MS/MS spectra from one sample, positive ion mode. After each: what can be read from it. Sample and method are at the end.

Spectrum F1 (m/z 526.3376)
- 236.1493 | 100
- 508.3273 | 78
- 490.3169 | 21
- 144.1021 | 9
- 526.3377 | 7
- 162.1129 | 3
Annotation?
Ion C28H48NO8+, likely [M+H]+ of C28H47NO8; structure open. RT = 422 s.
Peak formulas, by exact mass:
  144.1021: C7H14NO2+
  236.1493: C10H22NO5+
  490.3169: C28H44NO6+
  508.3273: C28H46NO7+
  526.3377: C28H48NO8+ (precursor)

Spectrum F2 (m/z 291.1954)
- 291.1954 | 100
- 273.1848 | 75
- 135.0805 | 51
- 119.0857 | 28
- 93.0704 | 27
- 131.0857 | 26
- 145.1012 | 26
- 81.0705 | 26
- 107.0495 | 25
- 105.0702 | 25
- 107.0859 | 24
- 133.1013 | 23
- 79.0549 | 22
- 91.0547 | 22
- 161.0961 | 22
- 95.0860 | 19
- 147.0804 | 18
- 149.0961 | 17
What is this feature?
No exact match. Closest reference: 8-[3-oxo-2-[(E)-pent-2-enyl]cyclopenten-1-yl]octanoic acid, CCC=CCC1=C(CCCCCCCC(=O)O)CCC1=O ([M+H]+ 293.2111), shifted by -2.0157 (-H2). (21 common, 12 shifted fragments) That gives C18H26O3 ([M+H]+). Reads as two fewer hydrogens (one more ring or double bond). The link is tentative. RT = 422 s.
Peak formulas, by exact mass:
  79.0549: C6H7+
  81.0705: C6H9+
  91.0547: C7H7+
  93.0704: C7H9+
  95.0860: C7H11+
  105.0702: C8H9+
  107.0495: C7H7O+
  107.0859: C8H11+
  119.0857: C9H11+
  131.0857: C10H11+
  133.1013: C10H13+
  135.0805: C9H11O+
  145.1012: C11H13+
  147.0804: C10H11O+
  149.0961: C10H13O+
  161.0961: C11H13O+
  273.1848: C18H25O2+
  291.1954: C18H27O3+ (precursor)

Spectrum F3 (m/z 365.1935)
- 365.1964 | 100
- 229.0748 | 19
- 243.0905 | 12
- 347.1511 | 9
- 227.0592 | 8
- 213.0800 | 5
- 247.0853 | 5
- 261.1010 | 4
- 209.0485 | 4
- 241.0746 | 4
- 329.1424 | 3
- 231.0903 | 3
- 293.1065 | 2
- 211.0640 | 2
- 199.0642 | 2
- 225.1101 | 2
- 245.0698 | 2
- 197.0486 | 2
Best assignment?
No annotation. RT = 424 s

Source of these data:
Source given for the study: environmental samples
Instrument: Q Exactive
Preparation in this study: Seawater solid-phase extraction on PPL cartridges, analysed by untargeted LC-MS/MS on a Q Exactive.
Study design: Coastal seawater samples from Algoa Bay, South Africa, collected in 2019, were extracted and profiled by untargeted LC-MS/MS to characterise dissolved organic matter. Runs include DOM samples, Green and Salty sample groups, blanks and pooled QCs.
Material: coastal sea water DOM
Extract: PPL solid-phase extraction
Project: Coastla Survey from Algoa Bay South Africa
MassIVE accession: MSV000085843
